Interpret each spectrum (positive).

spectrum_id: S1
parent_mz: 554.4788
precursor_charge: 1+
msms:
  76.0397: 100  # C2H6NO2+
  312.2538: 44  # C18H34NO3+
  237.2216: 17  # C16H29O+
  81.0702: 16  # C6H9+
  121.1017: 15  # C9H13+
  83.0858: 15  # C6H11+
  330.2645: 14  # C18H36NO4+
  69.0703: 13  # C5H9+
  95.0857: 13  # C7H11+
  97.1014: 13  # C7H13+
  145.0865: 13  # C7H13O3+
  135.1174: 12  # C10H15+
  282.2796: 9  # C18H36NO+
  313.2575: 9
  219.2113: 9  # C16H27+
  109.1016: 8  # C8H13+
  280.2643: 8  # C18H34NO+
  57.0705: 7  # C4H9+
  71.0859: 7  # C5H11+
  123.1174: 7  # C9H15+
  107.0858: 7  # C8H11+
  149.1328: 6  # C11H17+
  67.0547: 6  # C5H7+
  55.0548: 5  # C4H7+
  111.1173: 5  # C8H15+
  93.0701: 5  # C7H9+
  538.5201: 4
  137.1331: 4  # C10H17+
  331.2677: 4
  89.0599: 4
  229.0018: 3
  270.2796: 3
  238.2247: 3
  85.1015: 3
  111.0809: 3
  279.2801: 3
Annotation: Composition C33H64NO5+; not identified further. tR 7.0 min.

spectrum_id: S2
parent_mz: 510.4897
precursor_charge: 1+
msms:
  264.2690: 100  # C18H34N+
  265.2725: 20
  236.2376: 17  # C16H30N+
  282.2797: 16  # C18H36NO+
  117.0550: 15  # C5H9O3+
  145.0865: 13  # C7H13O3+
  252.2692: 9  # C17H34N+
  82.0654: 6  # C5H8N+
  254.2484: 6  # C16H32NO+
  89.0600: 5
  283.2827: 5
  155.0109: 5
  71.0859: 4
  95.0857: 3
  250.2537: 3
Annotation: Lipid: Cer 18:1;O2/14:0 (C32H63NO3, [M+H]+). Double-bond positions are not determined. tR 6.9 min.

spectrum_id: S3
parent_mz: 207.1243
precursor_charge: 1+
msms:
  165.1140: 100  # C8H13N4+ (C2H2O lost)
  166.0979: 84  # C8H12N3O+ (C2H3N lost)
  120.0813: 78  # C8H10N+ (C2H5N3O lost)
  149.0715: 72  # C8H9N2O+ (C2H6N2 lost)
  115.9646: 52
  124.0875: 37  # C6H10N3+ (C4H5NO lost)
  207.1247: 36  # C10H15N4O+ precursor
  190.0984: 28  # C10H12N3O+ (NH3 lost)
  148.0876: 26  # C8H10N3+ (C2H5NO lost)
  150.0666: 24  # C7H8N3O+ (C3H7N lost)
  167.0822: 23
  167.0935: 21  # C7H11N4O+ (C3H4 lost)
  84.9599: 21
  165.0777: 20  # C7H9N4O+ (C3H6 lost)
  150.1031: 19  # C8H12N3+ (C2H3NO lost)
  166.0872: 19
  83.0607: 18  # C4H7N2+
  125.0715: 17  # C6H9N2O+ (C4H6N2 lost)
  133.9752: 16
  117.9599: 15
  191.0824: 15
  165.1036: 13  # C9H13N2O+ (CH2N2 lost)
  163.0871: 13  # C9H11N2O+ (CH4N2 lost)
  126.0668: 12  # C5H8N3O+ (C5H7N lost)
  73.0652: 12  # C4H9O+
  156.9910: 12
  166.1169: 11
  191.0937: 11  # C9H11N4O+ (CH4 lost)
  164.0824: 11  # C8H10N3O+ (C2H5N lost)
  184.0027: 10
  121.0765: 9  # C7H9N2+ (C3H6N2O lost)
  108.0448: 9  # C6H6NO+ (C4H9N3 lost)
  125.0827: 9  # C5H9N4+ (C5H6O lost)
  166.0615: 9
  168.0772: 8
  192.0776: 8
Annotation: Ion formula probably C10H15N4O+. tR 7.1 min.

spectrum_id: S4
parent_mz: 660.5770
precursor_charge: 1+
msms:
  285.2428: 100  # C17H33O3+
  313.2742: 76  # C19H37O3+
  95.0857: 39  # C7H11+
  57.0704: 31  # C4H9+
  71.0859: 29  # C5H11+
  109.1015: 23  # C8H13+
  81.0701: 22  # C6H9+
  97.1014: 18  # C7H13+
  83.0858: 18  # C6H11+
  286.2463: 18
  85.1014: 17  # C6H13+
  211.2064: 17  # C14H27O+
  314.2776: 15
  69.0703: 13  # C5H9+
  123.1172: 12  # C9H15+
  239.2372: 12  # C16H31O+
  57.0340: 11  # C3H5O+
  67.0546: 11  # C5H7+
  75.0443: 9  # C3H7O2+
  111.1171: 8  # C8H15+
  137.1331: 6  # C10H17+
  266.2843: 5  # C18H36N+
  238.2533: 4  # C16H32N+
  125.1330: 4
  257.2479: 4
  212.2098: 3
  229.2169: 3
  303.2536: 3
Annotation: Likely formula C38H74O7 ([M+NH4]+, ion C38H78NO7+). tR 7.3 min.
Structure candidates for C38H74O7 [M+NH4]+, most likely first: CCCCCCCCCCCCCCCC(=O)OCC(O)COCC(O)COC(=O)CCCCCCCCCCCCCCC (in silico) (0.09); CCCCCCCCCCCCCCCC(=O)OCC(CO)OC(CO)COC(=O)CCCCCCCCCCCCCCC (0.06); CC(C)CCCCCCCCCCCCC(=O)OCC(O)COCC(O)COC(=O)CCCCCCCCCCCCC(C)C (0.05); CCCCCCCCCCCCCCCC(=O)OCC(COCC(O)CO)OC(=O)CCCCCCCCCCCCCCC (in silico) (0.03); not listed (0.77)

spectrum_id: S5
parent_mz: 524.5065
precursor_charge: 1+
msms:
  264.2689: 100  # C18H34N+
  265.2724: 21
  145.0864: 15  # C7H13O3+
  282.2794: 9  # C18H36NO+
  252.2691: 9  # C17H34N+
  82.0654: 5  # C5H8N+
  159.1018: 4
  506.4941: 4
Annotation: Cer 18:1;O2/15:0, C33H65NO3, [M+H]+; ceramide by its class-specific fragments. tR 7.2 min.

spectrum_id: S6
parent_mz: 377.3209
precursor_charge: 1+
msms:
  377.3209: 100  # C28H41+ precursor
  69.0703: 92  # C5H9+
  157.1014: 72  # C12H13+
  159.1171: 46  # C12H15+
  83.0858: 38  # C6H11+
  57.0704: 22  # C4H9+
  81.0701: 17  # C6H9+
  89.0598: 15
  251.1803: 12  # C19H23+
  95.0857: 12  # C7H11+
  171.1171: 11  # C13H15+
  253.1952: 11  # C19H25+
  149.1327: 10  # C11H17+
  121.1016: 9  # C9H13+
  109.1015: 9  # C8H13+
  252.1873: 9
  183.1173: 9  # C14H15+
  158.1048: 9
  107.0857: 8  # C8H11+
  125.1330: 7  # C9H17+
  151.0968: 7
  71.0859: 7  # C5H11+
  93.0701: 7  # C7H9+
  211.1487: 6  # C16H19+
  197.1335: 4  # C15H17+
  145.1017: 4  # C11H13+
  70.0736: 4
  199.1490: 4  # C15H19+
  185.1334: 3
  123.1172: 3
  97.1014: 3
  67.0546: 3
  55.0548: 3
  155.0859: 3
  135.1172: 3
  133.0866: 3
Annotation: Composition C28H41+; not identified further. tR 6.8 min.
Structure candidates for C28H44O2 [M+H-2H2O]+, most likely first: CC1=C(C=CC2=CCCC3(C)C2CCC3C(C)C=CC(C)C(C)C)CC(O)CC1O (0.06); CC(C)C(C)C=CC(C)C1CCC2C3=C(CCC21C)C1(C)CCC(O)CC1(O)C=C3 (in silico) (0.05); not listed (0.89)

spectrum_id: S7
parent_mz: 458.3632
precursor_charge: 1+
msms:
  458.3636: 100  # C29H48NO3+ precursor
  95.0857: 28  # C7H11+
  81.0701: 23  # C6H9+
  109.1016: 19  # C8H13+
  83.0858: 16  # C6H11+
  121.1016: 13  # C9H13+
  133.1017: 12  # C10H13+
  442.3685: 12
  147.1173: 12  # C11H15+
  145.1017: 12  # C11H13+
  159.1171: 11  # C12H15+
  131.0860: 11  # C10H11+
  71.0859: 11  # C5H11+
  161.1326: 10  # C12H17+
  135.1171: 10  # C10H15+
  67.0547: 9  # C5H7+
  119.0860: 9  # C9H11+
  69.0703: 7  # C5H9+
  107.0858: 6  # C8H11+
  135.0810: 6  # C9H11O+
  97.1014: 5  # C7H13+
  105.0703: 5  # C8H9+
  93.0701: 5  # C7H9+
  73.0287: 5  # C3H5O2+
  57.0704: 5  # C4H9+
  111.1170: 5  # C8H15+
  173.1331: 4  # C13H17+
  185.1331: 4  # C14H17+
  339.3050: 4  # C25H39+
  171.1173: 4  # C13H15+
  85.1013: 4  # C6H13+
  175.1485: 4  # C13H19+
  165.0913: 4  # C10H13O2+
  227.1805: 3  # C17H23+
  137.1332: 3  # C10H17+
  123.1174: 3  # C9H15+
Annotation: Composition C29H48NO3+; not identified further. tR 7.4 min.

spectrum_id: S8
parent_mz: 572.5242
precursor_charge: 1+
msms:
  60.0449: 100  # C2H6NO+
  282.2797: 83  # C18H36NO+
  554.5152: 42  # C34H68NO4+ (H2O lost)
  264.2691: 41  # C18H34N+
  300.2903: 24  # C18H38NO2+
  555.5182: 18
  283.2834: 17
  86.0603: 13  # C4H8NO+
  265.2529: 13  # C18H33O+
  252.2688: 10  # C17H34N+
  536.5062: 10  # C34H66NO3+ (2 H2O lost)
  95.0858: 9  # C7H11+
  265.2724: 8
  81.0702: 8  # C6H9+
  270.2793: 7  # C17H36NO+
  57.0705: 7  # C4H9+
  83.0859: 7  # C6H11+
  69.0703: 7  # C5H9+
  67.0546: 6  # C5H7+
  97.1014: 6  # C7H13+
  229.0020: 6
  93.0702: 5  # C7H9+
  56.0500: 5  # C3H6N+
  272.2587: 5  # C16H34NO2+
  537.5106: 4
  55.0548: 4  # C4H7+
  109.1016: 4
  318.3010: 4
  121.1018: 4
  135.1173: 4
Annotation: Likely formula C34H69NO5 ([M+H]+, ion C34H70NO5+). tR 6.9 min.

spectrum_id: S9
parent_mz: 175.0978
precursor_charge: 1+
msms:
  175.0984: 100  # C9H11N4+ precursor
  134.0718: 45  # C7H8N3+ (C2H3N lost)
  159.0767: 25
  158.0715: 22  # C9H8N3+ (NH3 lost)
  70.0655: 20  # C4H8N+
  135.0671: 17  # C6H7N4+ (C3H4 lost)
  88.0217: 16
  148.0871: 15  # C8H10N3+ (HCN lost)
  130.0327: 15
  135.0922: 15  # C8H11N2+ (CN2 lost)
  136.0876: 13  # C7H10N3+ (C2HN lost)
  135.0557: 12
  133.0766: 12  # C8H9N2+ (CH2N2 lost)
  107.0606: 11  # C6H7N2+ (C3H4N2 lost)
  113.0713: 11
  116.0710: 10
  159.0669: 10  # C8H7N4+ (CH4 lost)
  93.0449: 7  # C5H5N2+ (C4H6N2 lost)
  136.0758: 7
  136.1001: 7
  87.0442: 7
  115.0870: 6
  149.0714: 5
  60.0561: 5
  94.0653: 5  # C6H8N+ (C3H3N3 lost)
  159.0555: 5
  108.0559: 5  # C5H6N3+ (C4H5N lost)
  147.0922: 5
  132.0813: 5
  136.0627: 5
  149.0826: 5  # C7H9N4+ (C2H2 lost)
  136.0512: 5
  95.0242: 4
  62.9822: 3
  114.0553: 3
  135.0798: 3
Annotation: Composition C9H11N4+; not identified further. tR 7.5 min.

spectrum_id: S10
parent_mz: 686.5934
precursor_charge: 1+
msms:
  313.2740: 100  # C19H37O3+
  95.0856: 22  # C7H11+
  314.2774: 21
  57.0704: 21  # C4H9+
  71.0859: 17  # C5H11+
  81.0701: 16  # C6H9+
  109.1015: 14  # C8H13+
  239.2371: 13  # C16H31O+
  85.1013: 12  # C6H13+
  83.0857: 11  # C6H11+
  97.1013: 9  # C7H13+
  69.0702: 8  # C5H9+
  67.0546: 7  # C5H7+
  123.1172: 7  # C9H15+
  57.0340: 6  # C3H5O+
  339.2896: 5  # C21H39O3+
  121.1015: 5  # C9H13+
  135.1173: 5  # C10H15+
  264.2688: 5  # C18H34N+
  247.2423: 5  # C18H31+
  257.2478: 4  # C16H33O2+
  137.1329: 3
  331.2846: 3
Annotation: Ion formula probably C40H80NO7+. tR 7.4 min.

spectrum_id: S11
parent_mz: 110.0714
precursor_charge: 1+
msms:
  110.0716: 100  # C5H8N3+ precursor
  70.0655: 22  # C4H8N+ (CN2 lost)
  69.0451: 13  # C3H5N2+ (C2H3N lost)
  93.0449: 4  # C5H5N2+ (NH3 lost)
  83.0606: 3  # C4H7N2+ (HCN lost)
  87.0042: 2
  71.0607: 1  # C3H7N2+ (C2HN lost)
  68.0499: 1  # C4H6N+ (CH2N2 lost)
  94.0653: 1
Annotation: Composition C5H8N3+; not identified further. tR 7.7 min.

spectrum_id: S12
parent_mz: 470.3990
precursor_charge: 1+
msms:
  470.3999: 100  # C31H52NO2+ precursor
  70.0655: 27  # C4H8N+
  112.1124: 14  # C7H14N+
  84.0809: 13  # C5H10N+
  98.0966: 12  # C6H12N+
  81.0701: 10  # C6H9+
  426.3735: 8  # C29H48NO+ (C2H4O lost)
  95.0856: 8  # C7H11+
  133.1016: 7  # C10H13+
  412.3598: 6  # C28H46NO+ (C3H6O lost)
  83.0857: 5  # C6H11+
  147.1174: 5  # C11H15+
  107.0857: 5  # C8H11+
  452.3910: 5  # C31H50NO+ (H2O lost)
  121.1014: 5  # C9H13+
  109.1015: 4  # C8H13+
  171.0146: 4
  137.1331: 3  # C10H17+
  161.1325: 3  # C12H17+
  60.0449: 3  # C2H6NO+
  145.1016: 3  # C11H13+
  430.3816: 3
  135.1174: 3  # C10H15+
  213.1645: 3  # C16H21+
  159.1171: 2  # C12H15+
  215.1796: 2  # C16H23+
  428.3547: 2  # C28H46NO2+ (C3H6 lost)
  57.0704: 2  # C4H9+
  154.1592: 2  # C10H20N+
  442.4059: 2  # C30H52NO+ (CO lost)
  199.1493: 2  # C15H19+
  413.3613: 2
  72.0811: 2  # C4H10N+
  105.0702: 2  # C8H9+
  67.0546: 2  # C5H7+
  165.0911: 2  # C10H13O2+
Annotation: Ion formula probably C31H52NO2+. tR 7.3 min.

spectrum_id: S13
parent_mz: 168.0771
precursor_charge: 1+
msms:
  126.0668: 100  # C5H8N3O+ (C2H2O lost)
  125.0827: 81
  98.0477: 52
  127.0620: 38
  139.0747: 31  # C6H9N3O+•
  126.0780: 30
  168.0774: 28  # C7H10N3O2+ precursor
  137.0955: 20
  127.0508: 19  # C5H7N2O2+ (C2H3N lost)
  136.0878: 18
  109.0764: 17  # C6H9N2+ (CHNO2 lost)
  110.0605: 16  # C6H8NO+ (CH2N2O lost)
  59.0609: 15  # C2H7N2+
  150.0667: 14  # C7H8N3O+ (H2O lost)
  125.0717: 13  # C6H9N2O+ (HNCO lost)
  128.9513: 13
  126.1031: 12
  127.0871: 11
  86.0603: 11  # C4H8NO+ (C3H2N2O lost)
  124.0875: 11  # C6H10N3+ (CO2 lost)
  146.9619: 11
  89.0599: 8
  127.0694: 7
  95.0605: 7  # C5H7N2+ (C2H3NO2 lost)
  152.0711: 6
  150.0556: 6
  84.0447: 5  # C4H6NO+ (C3H4N2O lost)
  149.0713: 5
  83.0606: 5  # C4H7N2+ (C3H3NO2 lost)
  68.0499: 5  # C4H6N+
  150.1032: 5
  85.0399: 5  # C3H5N2O+ (C4H5NO lost)
  82.0655: 5  # C5H8N+ (C2H2N2O2 lost)
  128.0712: 5  # C6H10NO2+ (CN2 lost)
  98.0714: 5  # C4H8N3+ (C3H2O2 lost)
  126.0225: 5
Annotation: Likely formula C7H9N3O2 ([M+H]+, ion C7H10N3O2+). tR 6.9 min.

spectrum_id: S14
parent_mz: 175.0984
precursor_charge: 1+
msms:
  175.0984: 100  # C9H11N4+ precursor
  134.0718: 61  # C7H8N3+ (C2H3N lost)
  159.0766: 60
  70.0655: 51  # C4H8N+
  113.0712: 36
  116.0709: 26
  158.0715: 25  # C9H8N3+ (NH3 lost)
  135.0670: 23  # C6H7N4+ (C3H4 lost)
  88.0218: 20
  135.0557: 19
  107.0606: 18  # C6H7N2+ (C3H4N2 lost)
  148.0873: 17  # C8H10N3+ (HCN lost)
  60.0561: 17
  136.0876: 17  # C7H10N3+ (C2HN lost)
  159.0670: 16  # C8H7N4+ (CH4 lost)
  95.0605: 15  # C5H7N2+ (C4H4N2 lost)
  130.0325: 14
  93.0449: 14  # C5H5N2+ (C4H6N2 lost)
  133.0766: 12  # C8H9N2+ (CH2N2 lost)
  135.0923: 11  # C8H11N2+ (CN2 lost)
  87.0443: 11
  115.0870: 11
  136.0510: 10
  82.0528: 10
  136.0756: 10  # C6H8N4+•
  149.0712: 9
  114.0555: 9
  135.0797: 9  # C7H9N3+•
  136.0625: 9
  134.0607: 8
  66.0342: 8  # C4H4N+
  88.0395: 8
  72.0811: 4
  108.0560: 4  # C5H6N3+ (C4H5N lost)
  74.0240: 4
  86.0967: 4
Annotation: Composition C9H11N4+; not identified further. tR 7.1 min.

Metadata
Source: Mus musculus
MS platform: Q Exactive
This injection: material: feces
Data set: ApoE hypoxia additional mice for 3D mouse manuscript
